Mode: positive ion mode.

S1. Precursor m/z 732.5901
57.0338 16 C3H5O+
57.0703 33 C4H9+
71.0857 41 C5H11+
82.9527 3
85.1012 34 C6H13+
89.0598 8
99.1169 6 C7H15+
133.0858 5
184.0728 30 C5H15NO4P+
215.8960 3
308.2928 5
591.4808 5
591.5706 100 C39H75O3+
Call: Composition C41H83NO7P+; not identified further. Class: Glycerophospholipids.

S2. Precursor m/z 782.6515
65.8976 5
69.9630 5
88.1120 5 C5H14N+
264.2685 100 C18H34N+
356.3518 6 C22H46NO2+
379.8315 6
393.3344 10
516.8444 5
577.7946 6
590.5884 7 C39H76NO2+
602.5896 39 C40H76NO2+
672.2807 6
770.2964 6
Call: Level 3: HexCer 18:1;O2/22:1 | C46H87NO8 | [M+H]+.

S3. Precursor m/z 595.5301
71.0855 9 C5H11+
81.0699 13 C6H9+
95.0853 12 C7H11+
155.9705 10
197.2420 7
239.2371 9 C16H31O+
286.2991 9
313.2738 100 C19H37O3+
339.2889 64 C21H39O3+
577.5173 50 C37H69O4+
Call: Ion formula probably C37H71O5+.

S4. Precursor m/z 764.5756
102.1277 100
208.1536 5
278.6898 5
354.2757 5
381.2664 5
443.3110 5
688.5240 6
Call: Unknown.

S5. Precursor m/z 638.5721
83.0857 3
95.0854 4
97.1012 3
121.1013 4 C9H13+
135.1169 3
265.2525 5 C18H33O+
311.2576 4 C19H35O3+
339.2893 100 C21H39O3+
367.3206 5 C23H43O3+
603.5344 41 C39H71O4+
Call: DG 18:1_18:1, C39H72O5, [M+NH4]+; diacylglycerol by its class-specific fragments.

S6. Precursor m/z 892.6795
113.0066 2
184.0733 100 C5H15NO4P+
184.1880 2
275.9816 2
299.2989 2
358.3717 2
377.3523 2
389.2618 2
Call: phosphatidylcholine; PC 44:5; C52H94NO8P; [M+H]+.

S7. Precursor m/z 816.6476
86.0964 2
184.0733 100 C5H15NO4P+
816.6476 3 C46H91NO8P+ (precursor)
Call: C46H91NO8P+; most likely C46H90NO8P as [M+H]+. No structure assigned.

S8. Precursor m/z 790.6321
184.0733 100 C5H15NO4P+
185.0764 8
186.0780 4
Call: Composition C44H89NO8P+; not identified further. Class: Glycerophospholipids.

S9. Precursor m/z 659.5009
89.0601 90
99.8809 81
126.0069 78
426.3123 98
479.4033 85 C32H56K+
604.5442 100
Call: Ion formula probably C39H72KO5+.

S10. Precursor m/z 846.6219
95.0857 4 C7H11+
97.1014 3
134.9560 2
145.8120 3
184.0738 4
237.2214 3
302.9642 2
311.2579 2
372.9943 2
393.2256 2
425.3927 3
464.6548 2
661.6129 100 C43H81O4+
Call: Level 3: PS 40:1 | C46H88NO10P | [M+H]+.

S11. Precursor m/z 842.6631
86.0965 2
184.0734 100 C5H15NO4P+
842.6633 3 C48H93NO8P+ (precursor)
Call: C48H93NO8P+; most likely C48H92NO8P as [M+H]+. No structure assigned. Class: Glycerophospholipids.

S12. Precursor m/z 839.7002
62.9470 2
66.9350 3
86.0961 3
184.0734 100 C5H15NO4P+
260.7967 4
267.0194 3
405.1279 3
405.3705 3
410.4860 3
429.4714 3
440.3301 3
470.7038 4
Call: sphingomyelin; SM 44:3;O2; C49H95N2O6P; [M+H]+.

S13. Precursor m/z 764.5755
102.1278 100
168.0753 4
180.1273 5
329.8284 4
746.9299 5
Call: No annotation.

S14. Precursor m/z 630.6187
252.2685 10 C17H34N+
264.2685 100 C18H34N+
282.2804 10 C18H36NO+
612.6088 3
630.6176 8 C42H80NO2+ (precursor)
Call: ceramide; Cer 18:1;O2/24:1; C42H81NO3; [M+H-H2O]+.

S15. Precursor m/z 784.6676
252.2676 3
264.2402 4
264.2684 100 C18H34N+
282.2793 9 C18H36NO+
586.5925 3
604.6061 21
766.6555 8 C46H88NO7+
782.6118 3
Call: Lipid: HexCer 18:1;O2/22:0 (C46H89NO8, [M+H]+).

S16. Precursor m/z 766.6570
53.9063 2
59.0496 2
102.1276 5 C6H16N+
106.1211 3
196.7865 3
228.8028 3
252.2679 6 C17H34N+
264.2683 100 C18H34N+
439.0700 3
586.5899 5 C40H76NO+
604.5988 3
766.6519 11 C46H88NO7+ (precursor)
Call: C46H88NO7+; most likely C46H89NO8 as [M+H-H2O]+. No structure assigned.

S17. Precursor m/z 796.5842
67.9825 15
102.9351 15
103.0748 16 C5H11O2+
120.9665 20
164.0086 100 C2H8NNaO4P+
184.0724 36
404.8483 26
447.4484 20
540.6805 25
633.5798 23
655.5639 70 C41H76NaO4+
706.1953 21
753.5416 33 C41H79NaO8P+
768.0545 19
Call: Composition C43H84NNaO8P+; not identified further. Class: Glycerophospholipids. This ion alone may not settle the call.

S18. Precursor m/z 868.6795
184.0734 100 C5H15NO4P+
207.9984 3
868.6681 3
Call: C50H95NO8P+; most likely C50H94NO8P as [M+H]+. No structure assigned.

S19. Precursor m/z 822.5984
120.9662 33
164.0087 100 C2H8NNaO4P+
223.2009 13
271.8118 15
310.9763 15
446.2675 15
659.5956 56
681.5746 91
713.2036 13
779.5557 20 C43H81NaO8P+
822.6037 19 C45H86NNaO8P+ (precursor)
Call: Lipid PE 40:2 (C45H86NO8P, [M+Na]+); chains and positions are not fixed. This ion alone may not settle the call.

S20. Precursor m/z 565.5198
57.0703 22 C4H9+
71.0855 21 C5H11+
95.0857 24 C7H11+
358.6729 15
565.5200 100 C36H69O4+ (precursor)
Call: Composition C36H69O4+; not identified further.

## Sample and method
Organism or sample type: Homo sapiens
Mass spectrometer: Thermo Q Exactive Orbitrap
Run details: material: prostate cancer cells; extract: butanol-methanol 1:1; strain: 22Rv1; genotype: THEM6 knockout 1 (CRISPR); chromatography: Reversed phase; Acquity CSH C18 (100 x 2.1mm, 1.7um)
Project: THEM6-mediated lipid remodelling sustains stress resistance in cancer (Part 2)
